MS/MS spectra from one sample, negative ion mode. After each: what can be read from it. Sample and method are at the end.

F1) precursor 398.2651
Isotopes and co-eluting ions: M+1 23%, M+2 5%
strong (>30%): 114.019 [C4H4NO3-] 283.238 [C16H31N2O2-] 398.265 [precursor]
medium (5-30%): 73.041 [C2H5N2O-] 96.009 [C4H2NO2-] 131.046 [C4H7N2O3-]
weak (<5%): 70.030 380.254
Best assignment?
Ion formula C20H36N3O5-; adduct and structure open. Class: Carboxylic acids and derivatives. Estimated probability 1.00. Retention time: 5.4 min. CE 30.

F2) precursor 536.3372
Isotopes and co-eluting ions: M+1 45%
strong (>30%): 536.336 [precursor]
medium (5-30%): 164.071 [C9H10NO2-]
weak (<5%): 78.959 140.011 [C6H4O4-•] 147.045 [C9H7O2-] 309.280 [C20H37O2-] 388.285 [C24H38NO3-] 445.192 491.201 492.345
What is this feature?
Ion C33H46NO5-, likely [M-H]- of C33H47NO5; structure open. Class: Steroids and steroid derivatives. Estimated probability 0.97. Retention time: 5.3 min. CE 30.
Chance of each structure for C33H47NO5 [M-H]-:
- 24% 7-oxophenylalaninolithocholic acid, CC(CCC(=O)NC(Cc1ccccc1)C(=O)O)C1CCC2C3C(=O)CC4CC(O)CCC4(C)C3CCC12C
- 5% CC(CCC(=O)NC(Cc1ccccc1)C(=O)O)C1CCC2C3CCC4CC(=O)CCC4(C)C3CC(O)C12C (in silico)
- 71% none of these

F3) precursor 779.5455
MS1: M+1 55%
strong (>30%): 389.268 [C24H37O4-]
medium (5-30%): 387.253 [C24H35O4-] 390.272
weak (<5%): 391.284 [C24H39O4-] 407.279 [C24H39O5-]
Which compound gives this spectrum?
Ion formula C48H75O8-; adduct and structure open. Estimated probability 0.97. Retention time: 5.2 min. CE 30.

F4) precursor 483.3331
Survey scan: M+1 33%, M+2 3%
strong (>30%): 131.082 [C5H11N2O2-] 173.104 [C6H13N4O2-] 255.232 [C16H31O2-] 441.311 [C27H41N2O3- (CH2N2 lost)]
medium (5-30%): 75.009 [C2H3O3-] 129.103 [C6H13N2O-] 152.996 156.078 [C6H10N3O2-] 227.032 466.307 [C28H40N3O3- (NH3 lost)]
What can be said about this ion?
Ion C28H43N4O3-, likely [M-H]- of C28H44N4O3; structure open. Estimated probability 0.96. Retention time: 5.1 min. CE 30.

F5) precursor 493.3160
strong (>30%): 447.310 [C27H43O5- (CH2O2 lost)]
medium (5-30%): 96.960 116.928 117.929 152.995 297.119 448.311 475.201
weak (<5%): 100.933 403.323
Annotation?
Ion formula C28H45O7-; adduct and structure open. Estimated probability 0.97. Retention time: 5.4 min. CE 30.

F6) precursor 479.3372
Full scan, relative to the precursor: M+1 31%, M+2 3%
strong (>30%): 479.334 [precursor]
medium (5-30%): 73.029 [C3H5O2-] 405.301 [C25H41O4- (C3H6O2 lost)]
weak (<5%): 96.960 283.265 [C18H35O2-] 411.331 449.325
What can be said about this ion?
Ion formula C28H47O6-; adduct and structure open. Estimated probability 0.99. Retention time: 5.2 min. CE 30.

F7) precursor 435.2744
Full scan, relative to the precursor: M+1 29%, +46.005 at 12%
strong (>30%): 389.269 [C24H37O4- (CH2O2 lost)]
weak (<5%): 173.104 393.311
What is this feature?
Ion formula C25H39O6-; adduct and structure open. Estimated probability 1.00. Retention time: 5.2 min. CE 30.

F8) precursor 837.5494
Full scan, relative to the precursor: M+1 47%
strong (>30%): 837.546 [precursor]
medium (5-30%): 407.279 [C24H39O5-]
weak (<5%): 93.055 [C3H9O3-] 93.063 429.260
What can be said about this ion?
Ion formula C48H78NaO10-; adduct and structure open. Another ion of the same compound would help confirm this. Estimated probability 0.96. Retention time: 4.9 min. CE 30.

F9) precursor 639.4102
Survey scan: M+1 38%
strong (>30%): 113.024 [C5H5O3-] 463.378 [C29H51O4-] 639.410 [precursor]
medium (5-30%): 75.009 [C2H3O3-] 85.029 [C4H5O2-] 99.009 [C4H3O3-] 175.025 [C6H7O6-] 367.260 462.370 [C29H50O4-•]
weak (<5%): 71.047
Annotation?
Ion formula C35H59O10-; adduct and structure open. Estimated probability 0.98. Retention time: 5.3 min. CE 30.

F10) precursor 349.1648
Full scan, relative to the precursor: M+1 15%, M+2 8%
strong (>30%): 305.175 [C18H25O4- (CO2 lost)] 349.165 [precursor]
medium (5-30%): 136.053 [C8H8O2-•] 149.061 [C9H9O2-] 193.050 [C10H9O4-] 290.153 [C17H22O4-•]
weak (<5%): 80.965 96.960 261.186 [C17H25O2- (C2O4 lost)] 334.142
What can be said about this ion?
Ion C19H25O6-, likely [M-H]- of C19H26O6; structure open. Estimated probability 0.97. Retention time: 5.2 min. CE 30.

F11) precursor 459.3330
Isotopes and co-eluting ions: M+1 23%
strong (>30%): 131.082 [C5H11N2O2-] 173.104 [C6H13N4O2-] 417.311 [C25H41N2O3- (CH2N2 lost)] 459.334 [precursor]
medium (5-30%): 391.284 442.306 [C26H40N3O3- (NH3 lost)]
weak (<5%): 51.038 156.078 [C6H10N3O2-] 259.242 418.314
What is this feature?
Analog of Arg-DCA (CC(CCC(=O)NC(CCCN=C(N)N)C(=O)O)C1CCC2C3CCC4CC(O)CCC4(C)C3CC(O)C12C); mass difference -88.0524, -C4H8O2. So [M-H]- of C26H44N4O3. The formula is firmer than the structure. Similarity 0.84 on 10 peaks. Retention time: 5.1 min. CE 30.

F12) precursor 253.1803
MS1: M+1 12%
strong (>30%): 253.180 [precursor]
weak (<5%): 82.043 134.895 183.102 [C10H15O3- (C5H10 lost)] 209.154 [C13H21O2- (C2H4O lost)] 223.170 [C14H23O2- (CH2O lost)] 235.170 [C15H23O2- (H2O lost)]
What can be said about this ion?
Ion C15H25O3-, likely [M-H]- of C15H26O3; structure open. Estimated probability 0.98. Retention time: 5.0 min. CE 30.

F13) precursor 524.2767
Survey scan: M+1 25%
strong (>30%): 152.996 [C3H6O5P-] 437.266
medium (5-30%): 78.959 [O3P-] 196.038 [C5H11NO5P-] 283.241 327.232 [C22H31O2-]
weak (<5%): 171.006 [C3H8O6P-] 214.048 [C5H13NO6P-] 229.196 524.283 [precursor]
Annotation?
Lipid: LPE 22:6 (C27H44NO7P, [M-H]-). The chain is known only by its carbons and double bonds. Retention time: 5.4 min. CE 30.

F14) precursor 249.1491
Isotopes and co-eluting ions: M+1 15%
strong (>30%): 249.149 [precursor]
weak (<5%): 79.957 219.139 [C14H19O2- (CH2O lost)] 231.138 [C15H19O2- (H2O lost)]
Identity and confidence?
Ion formula C15H21O3-; adduct and structure open. Estimated probability 0.99. Retention time: 5.4 min. CE 30.

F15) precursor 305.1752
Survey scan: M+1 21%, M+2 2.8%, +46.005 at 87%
strong (>30%): 305.174 [precursor]
medium (5-30%): 136.053 [C8H8O2-•] 149.060 [C9H9O2-] 261.185 [C17H25O2- (CO2 lost)]
weak (<5%): 96.960 155.107 287.165 [C18H23O3- (H2O lost)] 290.151
Best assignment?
Ion formula C18H25O4-; adduct and structure open. Estimated probability 1.00. Retention time: 5.1 min. CE 30.

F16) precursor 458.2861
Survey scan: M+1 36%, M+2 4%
strong (>30%): 366.275 [C20H36N3O3- (C2H4O4 lost)] 398.265 [C20H36N3O5- (C2H4O2 lost)] 428.276 [C21H38N3O6- (CH2O lost)]
medium (5-30%): 104.035 [C3H6NO3-] 226.217 [C14H28NO-] 283.239 [C16H31N2O2-] 341.244 [C18H33N2O4-] 354.276 [C19H36N3O3-] 371.254 [C19H35N2O5- (C3H5NO2 lost)] 384.286 [C20H38N3O4- (C2H2O3 lost)]
What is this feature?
Ion formula C22H40N3O7-; adduct and structure open. Class: Polypeptides. Estimated probability 1.00. Retention time: 5.3 min. CE 30.

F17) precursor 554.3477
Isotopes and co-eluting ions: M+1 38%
strong (>30%): 554.346 [precursor]
medium (5-30%): 164.071 [C9H10NO2-]
weak (<5%): 124.007 147.045 [C9H7O2-] 388.284 [C24H38NO3-] 406.295 [C24H40NO4-]
Best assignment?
Ion formula C33H48NO6-; adduct and structure open. Class: Steroids and steroid derivatives. Estimated probability 1.00. Retention time: 5.0 min. CE 30.

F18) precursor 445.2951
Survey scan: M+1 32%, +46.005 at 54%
strong (>30%): 445.295 [precursor]
medium (5-30%): 401.305 [C26H41O3- (CO2 lost)]
weak (<5%): 271.210 329.248 [C22H33O2-] 383.294 [C26H39O2- (CH2O3 lost)] 399.291
Best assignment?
Ion formula C27H41O5-; adduct and structure open. Estimated probability 1.00. Retention time: 5.4 min. CE 30.

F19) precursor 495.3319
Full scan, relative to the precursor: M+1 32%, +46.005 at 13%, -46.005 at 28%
strong (>30%): 449.326 [C27H45O5- (CH2O2 lost)]
weak (<5%): 450.331
Best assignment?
Ion formula C28H47O7-; adduct and structure open. Class: Steroids and steroid derivatives. Estimated probability 0.97. Retention time: 5.2 min. CE 30.

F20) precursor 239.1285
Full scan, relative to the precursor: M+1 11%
strong (>30%): 195.139 [C12H19O2- (CO2 lost)]
medium (5-30%): 154.063 [C8H10O3-•] 167.143 [C11H19O- (C2O3 lost)]
weak (<5%): 101.061 [C5H9O2-] 239.127 [precursor]
Best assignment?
Ion C13H19O4-, likely [M-H]- of C13H20O4; structure open. Estimated probability 0.98. Retention time: 5.2 min. CE 30.
Chance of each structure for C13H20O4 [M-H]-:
- 7% CC(C)CC(=O)C1=C(O)C(CC(C)C)OC1=O
- 7% CC(C)(C)C(=O)C1(O)OC(=O)C=C1C(C)(C)C (in silico)
- 86% none of these

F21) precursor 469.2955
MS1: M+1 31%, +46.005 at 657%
strong (>30%): 469.295 [precursor]
weak (<5%): 241.217 [C15H29O2-] 407.293 409.274 [C27H37O3- (C2H4O2 lost)] 423.278 425.305 [C28H41O3- (CO2 lost)]
Annotation?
Ion formula C29H41O5-; adduct and structure open. Estimated probability 0.99. Retention time: 5.4 min. CE 30.

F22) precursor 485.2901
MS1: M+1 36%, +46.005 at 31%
strong (>30%): 485.288 [precursor]
medium (5-30%): 423.289 [C28H39O3- (CH2O3 lost)] 441.300 [C28H41O4- (CO2 lost)]
weak (<5%): 53.922 60.993 [CHO3-] 96.009 283.237 341.248 [C23H33O2-] 411.286 455.282
Identity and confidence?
Ion C29H41O6-, likely [M-H]- of C29H42O6; structure open. Estimated probability 0.96. Retention time: 5.2 min. CE 30.

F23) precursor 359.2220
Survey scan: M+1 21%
strong (>30%): 359.221 [precursor]
medium (5-30%): 341.211 [C22H29O3- (H2O lost)]
weak (<5%): 122.037 [C7H6O2-•] 123.045 [C7H7O2-] 135.045 [C8H7O2-] 315.232 [C21H31O2- (CO2 lost)]
Annotation?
Ion C22H31O4-, likely [M-H]- of C22H32O4; structure open. Estimated probability 0.99. Retention time: 5.4 min. CE 30.

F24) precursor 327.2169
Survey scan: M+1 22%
strong (>30%): 309.206 [C18H29O4- (H2O lost)] 327.217 [precursor]
medium (5-30%): 247.206 [C17H27O- (CH4O4 lost)] 265.217 [C17H29O2- (CH2O3 lost)]
weak (<5%): 291.196 [C18H27O3- (2 H2O lost)]
Annotation?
Ion C18H31O5-, likely [M-H]- of C18H32O5; structure open. Estimated probability 0.99. Retention time: 5.0 min. CE 30.

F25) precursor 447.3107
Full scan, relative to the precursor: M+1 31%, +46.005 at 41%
strong (>30%): 447.310 [precursor]
weak (<5%): 120.012 124.007 385.310 [C26H41O2- (CH2O3 lost)] 399.288 401.305 [C26H41O3- (CH2O2 lost)] 403.322 [C26H43O3- (CO2 lost)] 417.300 [C26H41O4- (CH2O lost)]
Identity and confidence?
Ion formula C27H43O5-; adduct and structure open. Estimated probability 0.98. Retention time: 5.1 min. CE 30.

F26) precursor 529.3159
strong (>30%): 483.310 [C30H43O5- (CH2O2 lost)]
medium (5-30%): 96.960
Annotation?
Ion formula C31H45O7-; adduct and structure open. Estimated probability 0.98. Retention time: 5.3 min. CE 30.

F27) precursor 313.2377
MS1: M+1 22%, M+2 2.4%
strong (>30%): 313.237 [precursor]
weak (<5%): 155.107 [C9H15O2-] 171.102 [C9H15O3-] 295.227 [C18H31O3- (H2O lost)] 311.222
What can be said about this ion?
Ion C18H33O4-, likely [M-H]- of C18H34O4; structure open. Estimated probability 0.96. Retention time: 5.1 min. CE 30.
Chance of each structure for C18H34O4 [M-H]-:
- 10% 8-[3-(2-hydroxyoctyl)oxiran-2-yl]octanoic acid, CCCCCCC(O)CC1OC1CCCCCCCC(=O)O
- 6% 18-hydroxy-(9,10)-epoxy-octadecanoate, O=C(O)CCCCCCCC1OC1CCCCCCCCO
- 3% CCCCCC(O)CCC1OC1CCCCCCCC(=O)O (in silico)
- 81% none of these

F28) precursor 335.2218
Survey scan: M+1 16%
strong (>30%): 59.014 [C2H3O2-] 96.960 127.076 [C7H11O2-] 155.071 [C8H11O3-] 167.107 [C10H15O2-] 193.123 [C12H17O2-] 209.118 [C12H17O3-] 255.212 [C19H27- (CH4O4 lost)] 273.222 [C19H29O- (CH2O3 lost)] 317.211 [C20H29O3- (H2O lost)]
Which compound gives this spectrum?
Ion C20H31O4-, likely [M-H]- of C20H32O4; structure open. Estimated probability 0.97. Retention time: 5.5 min. CE 30.

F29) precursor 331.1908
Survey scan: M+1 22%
strong (>30%): 149.060 [C9H9O2-] 287.201 [C19H27O2- (CO2 lost)]
medium (5-30%): 272.178 [C18H24O2-•] 331.191 [precursor]
What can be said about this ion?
Ion C20H27O4-, likely [M-H]- of C20H28O4; structure open. Estimated probability 1.00. Retention time: 5.3 min. CE 30.
Chance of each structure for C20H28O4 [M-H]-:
- 39% 7'-carboxy-gamma-tocotrienol, CC(=CCCC1(C)CCc2cc(O)c(C)c(C)c2O1)CCC(=O)O
- 20% CCOC(=O)C(C)=CCCC1(C)CCc2cc(O)c(C)c(C)c2O1
- 4% CC(C)=CCc1c(O)c(C)c(C)c2c1CCC(C)(CCC(=O)O)O2
- 37% none of these

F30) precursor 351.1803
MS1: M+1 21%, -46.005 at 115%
strong (>30%): 305.175 [C18H25O4- (CH2O2 lost)]
medium (5-30%): 351.182 [precursor]
weak (<5%): 136.053 261.186
What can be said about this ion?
Ion formula C19H27O6-; adduct and structure open. Estimated probability 0.99. Retention time: 5.1 min. CE 30.

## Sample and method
Sample origin: Mus musculus
Acquired on: Thermo Orbitrap Exploris 120
Study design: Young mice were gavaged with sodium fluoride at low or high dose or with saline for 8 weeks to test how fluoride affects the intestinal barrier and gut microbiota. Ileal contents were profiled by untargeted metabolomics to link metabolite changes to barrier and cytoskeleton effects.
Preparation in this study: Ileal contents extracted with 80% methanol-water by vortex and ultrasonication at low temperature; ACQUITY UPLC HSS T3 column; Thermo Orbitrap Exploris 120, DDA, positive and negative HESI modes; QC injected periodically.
This injection: treatment: saline control (gavage); strain: C57BL/6J; material: ileal contents; time: 8 weeks; dose: 0 mg/kg; extract: 80% methanol-water
Title: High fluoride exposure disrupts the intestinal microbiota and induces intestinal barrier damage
